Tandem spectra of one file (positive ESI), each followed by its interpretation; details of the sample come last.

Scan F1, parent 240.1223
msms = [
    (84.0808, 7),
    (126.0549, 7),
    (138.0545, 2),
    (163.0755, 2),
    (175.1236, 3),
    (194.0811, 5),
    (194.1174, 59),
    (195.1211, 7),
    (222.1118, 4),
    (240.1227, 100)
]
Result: C12H18NO4+; most likely C12H17NO4 as [M+H]+. No structure assigned. Class: Carboxylic acids and derivatives. Eluted at 118 s.
Peaks:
240.1227 C12H18NO4+ (precursor)
222.1118 C12H16NO3+ loss of H2O
194.1174 C11H16NO2+ loss of CH2O2
194.0811 C10H12NO3+ loss of C2H6O
126.0549 C6H8NO2+
84.0808 C5H10N+

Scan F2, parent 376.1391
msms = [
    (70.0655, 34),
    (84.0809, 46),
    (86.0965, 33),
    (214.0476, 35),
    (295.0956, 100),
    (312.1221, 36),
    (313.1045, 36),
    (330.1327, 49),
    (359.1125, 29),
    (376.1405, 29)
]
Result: Composition C19H22NO7+; not identified further. Eluted at 118 s.
Peaks:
376.1405 C19H22NO7+ (precursor)
359.1125 C19H19O7+ loss of NH3
330.1327 C18H20NO5+ loss of CH2O2
312.1221 C18H18NO4+ loss of CH2O2 + H2O
295.0956 C18H15O4+ loss of CH7NO3
214.0476 C9H10O6+•
86.0965 C5H12N+
84.0809 C5H10N+
70.0655 C4H8N+

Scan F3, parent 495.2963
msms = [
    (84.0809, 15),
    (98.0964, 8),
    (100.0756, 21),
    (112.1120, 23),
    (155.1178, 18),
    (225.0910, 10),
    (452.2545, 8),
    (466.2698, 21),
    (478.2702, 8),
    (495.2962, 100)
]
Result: C28H39N4O4+; most likely C28H38N4O4 as [M+H]+. No structure assigned. Class: Macrolactams. Eluted at 120 s.
Chance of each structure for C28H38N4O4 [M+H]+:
O=C1CC2NCCCNCCCCN(CCCN1)C(=O)CCc1ccc(O)c(c1)Oc1ccc2cc1 (in silico), p=18%
not listed, p=82%
Peaks:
495.2962 C28H39N4O4+ (precursor)
478.2702 C28H36N3O4+ loss of NH3
466.2698 C27H36N3O4+ loss of CH3N
452.2545 C26H34N3O4+ loss of C2H5N
225.0910 C15H13O2+
155.1178 C8H15N2O+
112.1120 C7H14N+
100.0756 C5H10NO+
98.0964 C6H12N+
84.0809 C5H10N+

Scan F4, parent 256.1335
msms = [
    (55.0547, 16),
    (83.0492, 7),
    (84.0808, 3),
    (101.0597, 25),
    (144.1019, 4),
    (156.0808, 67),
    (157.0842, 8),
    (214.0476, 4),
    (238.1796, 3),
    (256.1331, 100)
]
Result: C16H18NO2+; most likely C16H18NO2 as [M]+. No structure assigned. Class: Pyridines and derivatives. Eluted at 121 s.
Chance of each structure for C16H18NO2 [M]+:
O=C(O)CCCC[n+]1ccc(-c2ccccc2)cc1 (in silico), p=18%
O=C(O)CCCC[n+]1cccc(-c2ccccc2)c1 (in silico), p=3%
not listed, p=79%
Peaks:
256.1331 C16H18NO2+ (precursor)
156.0808 C11H10N+
101.0597 C5H9O2+
84.0808 C5H10N+
83.0492 C5H7O+
55.0547 C4H7+

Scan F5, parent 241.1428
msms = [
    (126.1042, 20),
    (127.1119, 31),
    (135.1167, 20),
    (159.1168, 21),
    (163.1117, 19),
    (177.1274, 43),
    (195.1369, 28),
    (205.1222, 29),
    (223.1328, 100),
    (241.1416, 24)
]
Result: Level 4: C13H20O4 | [M+H]+. Eluted at 122 s.
Peaks:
241.1416 C13H21O4+ (precursor)
223.1328 C13H19O3+ loss of H2O
205.1222 C13H17O2+ loss of 2 H2O
195.1369 C12H19O2+ loss of CH2O2
177.1274 C12H17O+ loss of CH2O2 + H2O
163.1117 C11H15O+ loss of C2H6O3
159.1168 C12H15+ loss of CH6O4
135.1167 C10H15+
127.1119 C8H15O+

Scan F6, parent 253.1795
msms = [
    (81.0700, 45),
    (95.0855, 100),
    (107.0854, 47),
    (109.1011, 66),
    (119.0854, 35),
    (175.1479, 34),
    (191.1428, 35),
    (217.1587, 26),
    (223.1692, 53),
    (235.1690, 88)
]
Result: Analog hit: 5-hydroxyculmorin | CC1(C)C(O)CCC2(C)C3C(O)CC2(C)C(O)C31 | [M+H-H2O]+ | delta +15.9949 | +O. That gives C15H25O3+. The link is tentative. Eluted at 129 s.
Peaks:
235.1690 C15H23O2+ loss of H2O
217.1587 C15H21O+ loss of 2 H2O
191.1428 C13H19O+ loss of C2H6O2
175.1479 C13H19+ loss of C2H6O3
119.0854 C9H11+
109.1011 C8H13+
107.0854 C8H11+
95.0855 C7H11+
81.0700 C6H9+

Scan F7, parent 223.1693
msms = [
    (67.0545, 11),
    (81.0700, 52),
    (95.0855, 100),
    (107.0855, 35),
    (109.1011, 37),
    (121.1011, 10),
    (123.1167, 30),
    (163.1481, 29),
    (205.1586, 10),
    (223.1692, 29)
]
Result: Composition C14H23O2+; not identified further. Eluted at 130 s.
Peaks:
223.1692 C14H23O2+ (precursor)
205.1586 C14H21O+ loss of H2O
163.1481 C12H19+ loss of C2H4O2
123.1167 C9H15+
109.1011 C8H13+
107.0855 C8H11+
95.0855 C7H11+
81.0700 C6H9+
67.0545 C5H7+

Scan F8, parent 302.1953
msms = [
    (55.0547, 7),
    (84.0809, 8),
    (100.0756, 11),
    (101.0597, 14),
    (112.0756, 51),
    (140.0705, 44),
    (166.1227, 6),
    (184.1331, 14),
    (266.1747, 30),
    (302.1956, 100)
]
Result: C15H28NO5+; most likely C15H27NO5 as [M+H]+. No structure assigned. Eluted at 130 s.
Peaks:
302.1956 C15H28NO5+ (precursor)
266.1747 C15H24NO3+ loss of 2 H2O
184.1331 C10H18NO2+
166.1227 C10H16NO+
140.0705 C7H10NO2+
112.0756 C6H10NO+
101.0597 C5H9O2+
100.0756 C5H10NO+
84.0809 C5H10N+
55.0547 C4H7+

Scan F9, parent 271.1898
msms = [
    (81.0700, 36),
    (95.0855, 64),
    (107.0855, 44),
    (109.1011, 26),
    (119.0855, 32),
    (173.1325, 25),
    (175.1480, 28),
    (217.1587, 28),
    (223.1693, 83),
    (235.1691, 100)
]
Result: C15H27O4+; most likely C15H26O4 as [M+H]+. No structure assigned. Eluted at 130 s.
Chance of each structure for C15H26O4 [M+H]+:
CC1CCC2C(C)(C)CC(C)(CO)C2(O)C1C(=O)O, p=5%
CC1(CO)C(O)CCC2(C)C1CCCC21OCCO1, p=5%
not listed, p=90%
Peaks:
235.1691 C15H23O2+ loss of 2 H2O
223.1693 C14H23O2+ loss of CH4O2
217.1587 C15H21O+ loss of 3 H2O
175.1480 C13H19+ loss of C2H8O4
173.1325 C13H17+ loss of C2H10O4
119.0855 C9H11+
109.1011 C8H13+
107.0855 C8H11+
95.0855 C7H11+
81.0700 C6H9+

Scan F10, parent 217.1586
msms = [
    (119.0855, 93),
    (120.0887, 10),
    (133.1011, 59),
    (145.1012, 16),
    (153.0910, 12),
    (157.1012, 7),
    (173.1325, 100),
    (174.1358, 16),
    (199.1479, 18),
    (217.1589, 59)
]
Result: Composition C15H21O+; not identified further. Eluted at 130 s.
Peaks:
217.1589 C15H21O+ (precursor)
199.1479 C15H19+ loss of H2O
173.1325 C13H17+ loss of C2H4O
157.1012 C12H13+ loss of C3H8O
145.1012 C11H13+ loss of C4H8O
119.0855 C9H11+ loss of C6H10O

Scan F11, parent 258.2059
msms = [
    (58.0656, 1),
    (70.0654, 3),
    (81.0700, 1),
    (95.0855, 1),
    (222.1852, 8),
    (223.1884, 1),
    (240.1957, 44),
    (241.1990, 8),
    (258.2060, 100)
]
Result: C14H28NO3+; most likely C14H27NO3 as [M+H]+. No structure assigned. Eluted at 131 s.
Chance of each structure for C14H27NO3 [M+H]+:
CC1NC(CCCCCCCC(=O)O)CCC1O, p=21%
not listed, p=79%
Peaks:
258.2060 C14H28NO3+ (precursor)
240.1957 C14H26NO2+ loss of H2O
222.1852 C14H24NO+ loss of 2 H2O
70.0654 C4H8N+

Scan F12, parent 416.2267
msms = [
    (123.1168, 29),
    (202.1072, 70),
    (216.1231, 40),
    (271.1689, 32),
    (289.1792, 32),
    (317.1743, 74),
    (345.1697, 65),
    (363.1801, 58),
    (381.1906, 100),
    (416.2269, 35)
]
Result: Composition C20H34NO8+; not identified further. Eluted at 131 s.
Peaks:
416.2269 C20H34NO8+ (precursor)
381.1906 C20H29O7+ loss of H2O + NH3
363.1801 C20H27O6+ loss of 2 H2O + NH3
345.1697 C20H25O5+ loss of H9NO3
317.1743 C19H25O4+ loss of CH9NO4
289.1792 C18H25O3+
271.1689 C18H23O2+
216.1231 C10H18NO4+
202.1072 C9H16NO4+
123.1168 C9H15+

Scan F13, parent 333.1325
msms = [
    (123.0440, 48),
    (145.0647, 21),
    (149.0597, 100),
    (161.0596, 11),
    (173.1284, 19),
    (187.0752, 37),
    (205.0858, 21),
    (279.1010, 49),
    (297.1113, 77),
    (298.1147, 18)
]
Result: Composition C18H21O6+; not identified further. Eluted at 134 s.
Peaks:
297.1113 C18H17O4+ loss of 2 H2O
279.1010 C18H15O3+ loss of 3 H2O
205.0858 C12H13O3+
187.0752 C12H11O2+
161.0596 C10H9O2+
149.0597 C9H9O2+
145.0647 C10H9O+
123.0440 C7H7O2+

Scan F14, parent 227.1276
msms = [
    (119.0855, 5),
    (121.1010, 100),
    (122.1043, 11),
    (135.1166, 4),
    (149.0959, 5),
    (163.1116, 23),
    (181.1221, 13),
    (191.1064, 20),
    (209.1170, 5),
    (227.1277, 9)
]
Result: Composition C12H19O4+; not identified further. Eluted at 134 s.
Peaks:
227.1277 C12H19O4+ (precursor)
209.1170 C12H17O3+ loss of H2O
191.1064 C12H15O2+ loss of 2 H2O
181.1221 C11H17O2+ loss of CH2O2
163.1116 C11H15O+ loss of CH2O2 + H2O
149.0959 C10H13O+ loss of C2H6O3
135.1166 C10H15+ loss of C2H4O4
119.0855 C9H11+

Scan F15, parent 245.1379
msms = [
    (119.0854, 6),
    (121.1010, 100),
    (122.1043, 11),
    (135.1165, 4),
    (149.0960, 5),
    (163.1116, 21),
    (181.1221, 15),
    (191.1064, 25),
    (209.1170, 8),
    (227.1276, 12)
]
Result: C12H21O5+; most likely C12H20O5 as [M+H]+. No structure assigned. Eluted at 134 s.
Peaks:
227.1276 C12H19O4+ loss of H2O
209.1170 C12H17O3+ loss of 2 H2O
191.1064 C12H15O2+ loss of 3 H2O
181.1221 C11H17O2+ loss of CH2O2 + H2O
163.1116 C11H15O+ loss of CH6O4
149.0960 C10H13O+ loss of C2H8O4
135.1165 C10H15+
119.0854 C9H11+

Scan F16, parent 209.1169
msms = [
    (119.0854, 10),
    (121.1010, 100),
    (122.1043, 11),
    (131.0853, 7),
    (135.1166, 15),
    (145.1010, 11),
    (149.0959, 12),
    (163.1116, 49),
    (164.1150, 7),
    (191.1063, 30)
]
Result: Composition C12H17O3+; not identified further. Eluted at 135 s.
Peaks:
191.1063 C12H15O2+ loss of H2O
163.1116 C11H15O+ loss of CH2O2
149.0959 C10H13O+ loss of C2H4O2
145.1010 C11H13+ loss of CH2O2 + H2O
135.1166 C10H15+ loss of C2H2O3
131.0853 C10H11+ loss of C2H6O3
119.0854 C9H11+ loss of C3H6O3

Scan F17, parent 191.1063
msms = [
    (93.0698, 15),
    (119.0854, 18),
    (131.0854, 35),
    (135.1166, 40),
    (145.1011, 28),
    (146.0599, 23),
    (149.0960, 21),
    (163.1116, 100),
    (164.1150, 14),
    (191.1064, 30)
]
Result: Composition C12H15O2+; not identified further. Eluted at 135 s.
Peaks:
191.1064 C12H15O2+ (precursor)
163.1116 C11H15O+ loss of CO
149.0960 C10H13O+ loss of C2H2O
145.1011 C11H13+ loss of CH2O2
135.1166 C10H15+ loss of C2O2
131.0854 C10H11+ loss of C2H4O2
119.0854 C9H11+ loss of C3H4O2
93.0698 C7H9+ loss of C5H6O2

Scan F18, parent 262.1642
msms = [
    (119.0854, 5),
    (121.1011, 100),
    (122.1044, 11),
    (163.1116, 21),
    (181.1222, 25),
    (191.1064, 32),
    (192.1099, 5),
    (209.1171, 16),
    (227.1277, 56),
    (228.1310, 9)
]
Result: C12H24NO5+; most likely C12H20O5 as [M+NH4]+. No structure assigned. Eluted at 135 s.
Peaks:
227.1277 C12H19O4+ loss of H2O + NH3
209.1171 C12H17O3+ loss of 2 H2O + NH3
191.1064 C12H15O2+ loss of H9NO3
181.1222 C11H17O2+ loss of CH7NO3
163.1116 C11H15O+ loss of CH9NO4
119.0854 C9H11+

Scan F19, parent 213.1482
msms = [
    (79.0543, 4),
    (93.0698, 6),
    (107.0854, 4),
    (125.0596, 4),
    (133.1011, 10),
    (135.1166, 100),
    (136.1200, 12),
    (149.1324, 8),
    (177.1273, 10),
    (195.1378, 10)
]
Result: Composition C12H21O3+; not identified further. Eluted at 135 s.
Peaks:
195.1378 C12H19O2+ loss of H2O
177.1273 C12H17O+ loss of 2 H2O
149.1324 C11H17+ loss of CH2O2 + H2O
135.1166 C10H15+ loss of C2H6O3
125.0596 C7H9O2+ loss of C5H12O
93.0698 C7H9+
79.0543 C6H7+

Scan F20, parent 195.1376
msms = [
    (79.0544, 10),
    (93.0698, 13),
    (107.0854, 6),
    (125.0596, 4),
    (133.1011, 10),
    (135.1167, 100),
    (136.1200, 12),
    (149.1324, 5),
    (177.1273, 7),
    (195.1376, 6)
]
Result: Composition C12H19O2+; not identified further. Eluted at 135 s.
Peaks:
195.1376 C12H19O2+ (precursor)
177.1273 C12H17O+ loss of H2O
149.1324 C11H17+ loss of CH2O2
135.1167 C10H15+ loss of C2H4O2
125.0596 C7H9O2+ loss of C5H10
107.0854 C8H11+ loss of C4H8O2
93.0698 C7H9+
79.0544 C6H7+

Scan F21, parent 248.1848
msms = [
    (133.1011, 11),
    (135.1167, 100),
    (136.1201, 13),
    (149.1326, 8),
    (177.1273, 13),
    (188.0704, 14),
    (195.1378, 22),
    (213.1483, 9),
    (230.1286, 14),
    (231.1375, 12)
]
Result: C12H26NO4+; most likely C12H22O4 as [M+NH4]+. No structure assigned. Eluted at 137 s.
Peaks:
213.1483 C12H21O3+ loss of H2O + NH3
195.1378 C12H19O2+ loss of 2 H2O + NH3
177.1273 C12H17O+ loss of H9NO3
149.1326 C11H17+ loss of CH9NO4
135.1167 C10H15+

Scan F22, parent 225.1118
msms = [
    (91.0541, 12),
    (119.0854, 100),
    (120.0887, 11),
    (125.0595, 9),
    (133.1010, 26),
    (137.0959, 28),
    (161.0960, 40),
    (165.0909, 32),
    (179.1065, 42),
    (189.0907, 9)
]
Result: Composition C12H17O4+; not identified further. Eluted at 137 s.
Peaks:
189.0907 C12H13O2+ loss of 2 H2O
179.1065 C11H15O2+ loss of CH2O2
165.0909 C10H13O2+ loss of C2H4O2
161.0960 C11H13O+ loss of CH2O2 + H2O
137.0959 C9H13O+ loss of C3H4O3
125.0595 C7H9O2+
119.0854 C9H11+
91.0541 C7H7+

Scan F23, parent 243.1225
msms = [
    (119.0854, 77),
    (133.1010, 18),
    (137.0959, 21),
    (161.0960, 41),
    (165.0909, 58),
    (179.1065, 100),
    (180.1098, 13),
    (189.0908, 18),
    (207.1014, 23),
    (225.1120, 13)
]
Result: Composition C12H19O5+; not identified further. Eluted at 138 s.
Peaks:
225.1120 C12H17O4+ loss of H2O
207.1014 C12H15O3+ loss of 2 H2O
189.0908 C12H13O2+ loss of 3 H2O
179.1065 C11H15O2+ loss of CH2O2 + H2O
165.0909 C10H13O2+ loss of C2H6O3
161.0960 C11H13O+ loss of CH6O4
137.0959 C9H13O+
119.0854 C9H11+

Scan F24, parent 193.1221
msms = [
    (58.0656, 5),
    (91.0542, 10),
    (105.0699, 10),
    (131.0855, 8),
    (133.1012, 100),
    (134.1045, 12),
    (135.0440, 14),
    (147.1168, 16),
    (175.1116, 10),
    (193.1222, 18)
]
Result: Composition C12H17O2+; not identified further. Eluted at 138 s.
Chance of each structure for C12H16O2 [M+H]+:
CC(=O)OC1CC2CC1C1CC=CC21, p=22%
C=C(C)C1C=CC2(C)OC(=O)CC2C1, p=6%
not listed, p=72%
Peaks:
193.1222 C12H17O2+ (precursor)
175.1116 C12H15O+ loss of H2O
147.1168 C11H15+ loss of CH2O2
135.0440 C8H7O2+ loss of C4H10
131.0855 C10H11+ loss of C2H6O2
105.0699 C8H9+ loss of C4H8O2
91.0542 C7H7+

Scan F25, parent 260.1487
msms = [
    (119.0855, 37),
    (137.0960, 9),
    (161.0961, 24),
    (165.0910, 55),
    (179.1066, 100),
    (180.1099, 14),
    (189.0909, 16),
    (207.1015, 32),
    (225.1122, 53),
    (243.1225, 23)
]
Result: C12H22NO5+; most likely C12H18O5 as [M+NH4]+. No structure assigned. Eluted at 139 s.
Peaks:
243.1225 C12H19O5+ loss of NH3
225.1122 C12H17O4+ loss of H2O + NH3
207.1015 C12H15O3+ loss of 2 H2O + NH3
189.0909 C12H13O2+ loss of H9NO3
179.1066 C11H15O2+ loss of CH7NO3
165.0910 C10H13O2+ loss of C2H9NO3
161.0961 C11H13O+ loss of CH9NO4
137.0960 C9H13O+
119.0855 C9H11+

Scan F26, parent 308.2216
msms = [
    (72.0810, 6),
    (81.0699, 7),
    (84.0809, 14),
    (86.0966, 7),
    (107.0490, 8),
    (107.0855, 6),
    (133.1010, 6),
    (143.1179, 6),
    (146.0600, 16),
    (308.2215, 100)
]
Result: Ion formula probably C18H30NO3+. Eluted at 140 s.
Peaks:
308.2215 C18H30NO3+ (precursor)
146.0600 C9H8NO+
107.0855 C8H11+
107.0490 C7H7O+
86.0966 C5H12N+
84.0809 C5H10N+
81.0699 C6H9+
72.0810 C4H10N+

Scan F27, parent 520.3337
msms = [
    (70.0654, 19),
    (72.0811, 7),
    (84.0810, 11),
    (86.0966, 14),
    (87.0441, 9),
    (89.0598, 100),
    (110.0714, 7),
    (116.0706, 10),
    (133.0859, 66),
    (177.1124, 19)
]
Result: Composition C22H50NO12+; not identified further. Class: Organooxygen compounds. Eluted at 144 s.
Peaks:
177.1124 C8H17O4+
89.0598 C4H9O2+
87.0441 C4H7O2+

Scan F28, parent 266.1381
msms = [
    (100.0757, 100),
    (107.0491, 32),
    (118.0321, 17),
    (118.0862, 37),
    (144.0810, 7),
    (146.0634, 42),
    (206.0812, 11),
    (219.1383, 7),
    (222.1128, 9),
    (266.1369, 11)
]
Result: Composition C14H20NO4+; not identified further. Eluted at 144 s.
Peaks:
266.1369 C14H20NO4+ (precursor)
222.1128 C12H16NO3+ loss of C2H4O
206.0812 C11H12NO3+ loss of C3H8O
144.0810 C10H10N+
118.0862 C5H12NO2+
107.0491 C7H7O+
100.0757 C5H10NO+

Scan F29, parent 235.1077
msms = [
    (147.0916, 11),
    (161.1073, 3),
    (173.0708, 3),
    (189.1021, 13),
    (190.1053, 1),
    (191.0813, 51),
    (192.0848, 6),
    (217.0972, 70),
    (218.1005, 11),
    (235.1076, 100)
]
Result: Composition C12H15N2O3+; not identified further. Eluted at 146 s.
Peaks:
235.1076 C12H15N2O3+ (precursor)
217.0972 C12H13N2O2+ loss of H2O
191.0813 C10H11N2O2+ loss of C2H4O
189.1021 C11H13N2O+ loss of CH2O2
173.0708 C10H9N2O+ loss of C2H6O2
161.1073 C10H13N2+ loss of C2H2O3
147.0916 C9H11N2+ loss of C3H4O3

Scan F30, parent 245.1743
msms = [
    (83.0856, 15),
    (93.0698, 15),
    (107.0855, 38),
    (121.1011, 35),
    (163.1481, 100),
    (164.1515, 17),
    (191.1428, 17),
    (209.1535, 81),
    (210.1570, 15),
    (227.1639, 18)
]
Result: C13H25O4+; most likely C13H24O4 as [M+H]+. No structure assigned. Eluted at 147 s.
Peaks:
227.1639 C13H23O3+ loss of H2O
209.1535 C13H21O2+ loss of 2 H2O
191.1428 C13H19O+ loss of 3 H2O
163.1481 C12H19+ loss of CH6O4
107.0855 C8H11+
93.0698 C7H9+
83.0856 C6H11+

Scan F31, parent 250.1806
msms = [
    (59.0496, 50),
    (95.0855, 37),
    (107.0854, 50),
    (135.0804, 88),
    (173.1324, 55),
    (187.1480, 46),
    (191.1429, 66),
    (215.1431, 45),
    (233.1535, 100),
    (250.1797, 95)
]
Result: Composition C15H24NO2+; not identified further. Eluted at 148 s.
Peaks:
250.1797 C15H24NO2+ (precursor)
233.1535 C15H21O2+ loss of NH3
215.1431 C15H19O+ loss of H2O + NH3
191.1429 C13H19O+ loss of C2H5NO
187.1480 C14H19+ loss of CH5NO2
173.1324 C13H17+ loss of C2H7NO2
135.0804 C9H11O+
107.0854 C8H11+
95.0855 C7H11+
59.0496 C3H7O+

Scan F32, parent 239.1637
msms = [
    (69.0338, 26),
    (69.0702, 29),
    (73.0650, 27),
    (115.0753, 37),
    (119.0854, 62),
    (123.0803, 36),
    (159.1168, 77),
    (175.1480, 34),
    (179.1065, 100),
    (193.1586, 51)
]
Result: C14H23O3+; most likely C14H22O3 as [M+H]+. No structure assigned. Eluted at 149 s.
Peaks:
193.1586 C13H21O+ loss of CH2O2
179.1065 C11H15O2+ loss of C3H8O
175.1480 C13H19+ loss of CH2O2 + H2O
159.1168 C12H15+ loss of C2H8O3
123.0803 C8H11O+
119.0854 C9H11+
115.0753 C6H11O2+
73.0650 C4H9O+
69.0702 C5H9+
69.0338 C4H5O+

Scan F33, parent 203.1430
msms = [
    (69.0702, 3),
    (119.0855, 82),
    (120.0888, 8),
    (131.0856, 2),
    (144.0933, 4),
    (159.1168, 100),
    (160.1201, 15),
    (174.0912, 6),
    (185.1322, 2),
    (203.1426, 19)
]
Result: Composition C14H19O+; not identified further. Eluted at 151 s.
Peaks:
203.1426 C14H19O+ (precursor)
159.1168 C12H15+ loss of C2H4O
119.0855 C9H11+ loss of C5H8O

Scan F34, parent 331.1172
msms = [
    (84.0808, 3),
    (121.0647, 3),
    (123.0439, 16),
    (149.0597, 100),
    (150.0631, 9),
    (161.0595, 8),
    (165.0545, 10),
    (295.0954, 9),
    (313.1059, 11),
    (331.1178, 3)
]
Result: C18H19O6+; most likely C18H18O6 as [M+H]+. No structure assigned. Class: Furanoid lignans. Eluted at 151 s.
Chance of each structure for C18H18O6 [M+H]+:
3,4-bis[(3,4-dihydroxyphenyl)methyl]oxolan-2-one, O=C1OCC(Cc2ccc(O)c(O)c2)C1Cc1ccc(O)c(O)c1, p=13%
O=C1OCC(Cc2cc(O)cc(O)c2)C1Cc1cc(O)cc(O)c1 (in silico), p=6%
not listed, p=81%
Peaks:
331.1178 C18H19O6+ (precursor)
313.1059 C18H17O5+ loss of H2O
295.0954 C18H15O4+ loss of 2 H2O
165.0545 C9H9O3+
161.0595 C10H9O2+
149.0597 C9H9O2+
123.0439 C7H7O2+

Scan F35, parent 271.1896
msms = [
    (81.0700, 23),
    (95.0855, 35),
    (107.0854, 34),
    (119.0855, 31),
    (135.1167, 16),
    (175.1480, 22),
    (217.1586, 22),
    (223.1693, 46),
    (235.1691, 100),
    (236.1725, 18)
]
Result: C15H27O4+; most likely C15H26O4 as [M+H]+. No structure assigned. Eluted at 154 s.
Chance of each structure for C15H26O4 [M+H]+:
CC1CCC2C(C)(C)CC(C)(CO)C2(O)C1C(=O)O, p=5%
CC1(CO)C(O)CCC2(C)C1CCCC21OCCO1, p=5%
not listed, p=90%
Peaks:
235.1691 C15H23O2+ loss of 2 H2O
223.1693 C14H23O2+ loss of CH4O2
217.1586 C15H21O+ loss of 3 H2O
175.1480 C13H19+ loss of C2H8O4
135.1167 C10H15+
119.0855 C9H11+
107.0854 C8H11+
95.0855 C7H11+
81.0700 C6H9+

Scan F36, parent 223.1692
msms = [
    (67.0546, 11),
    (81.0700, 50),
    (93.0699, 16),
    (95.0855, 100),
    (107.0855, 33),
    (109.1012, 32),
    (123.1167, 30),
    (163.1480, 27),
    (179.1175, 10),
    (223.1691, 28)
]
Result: Composition C14H23O2+; not identified further. Eluted at 154 s.
Peaks:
223.1691 C14H23O2+ (precursor)
163.1480 C12H19+ loss of C2H4O2
123.1167 C9H15+
109.1012 C8H13+
107.0855 C8H11+
95.0855 C7H11+
93.0699 C7H9+
81.0700 C6H9+
67.0546 C5H7+

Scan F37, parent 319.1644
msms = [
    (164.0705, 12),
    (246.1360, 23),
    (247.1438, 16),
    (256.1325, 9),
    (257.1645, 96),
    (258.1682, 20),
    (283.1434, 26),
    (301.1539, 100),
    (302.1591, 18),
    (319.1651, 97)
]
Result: C17H23N2O4+; most likely C17H22N2O4 as [M+H]+. No structure assigned. Eluted at 156 s.
Peaks:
319.1651 C17H23N2O4+ (precursor)
301.1539 C17H21N2O3+ loss of H2O
283.1434 C17H19N2O2+ loss of 2 H2O
257.1645 C16H21N2O+ loss of CH2O3
256.1325 C16H18NO2+ loss of CH5NO2
247.1438 C14H19N2O2+ loss of C3H4O2
246.1360 C14H18N2O2+•
164.0705 C9H10NO2+

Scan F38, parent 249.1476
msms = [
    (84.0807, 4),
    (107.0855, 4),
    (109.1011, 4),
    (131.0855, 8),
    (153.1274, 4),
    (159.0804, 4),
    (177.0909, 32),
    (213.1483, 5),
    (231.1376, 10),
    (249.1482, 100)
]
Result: Formula only (level 4): ion C15H21O3+; adduct uncertain. Eluted at 160 s.
Peaks:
249.1482 C15H21O3+ (precursor)
231.1376 C15H19O2+ loss of H2O
177.0909 C11H13O2+ loss of C4H8O
159.0804 C11H11O+ loss of C4H10O2
153.1274 C10H17O+ loss of C5H4O2
131.0855 C10H11+
109.1011 C8H13+
107.0855 C8H11+

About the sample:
Organism: Mus musculus
Mass spectrometer: Q Exactive
Preparation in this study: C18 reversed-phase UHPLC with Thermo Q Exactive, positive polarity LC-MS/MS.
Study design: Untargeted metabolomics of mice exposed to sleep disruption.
Strain: C57BL/6N
Treatment: sleep disruption (group not specified)
Method: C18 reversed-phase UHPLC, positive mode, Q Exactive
Dataset: ONR MouseStudy
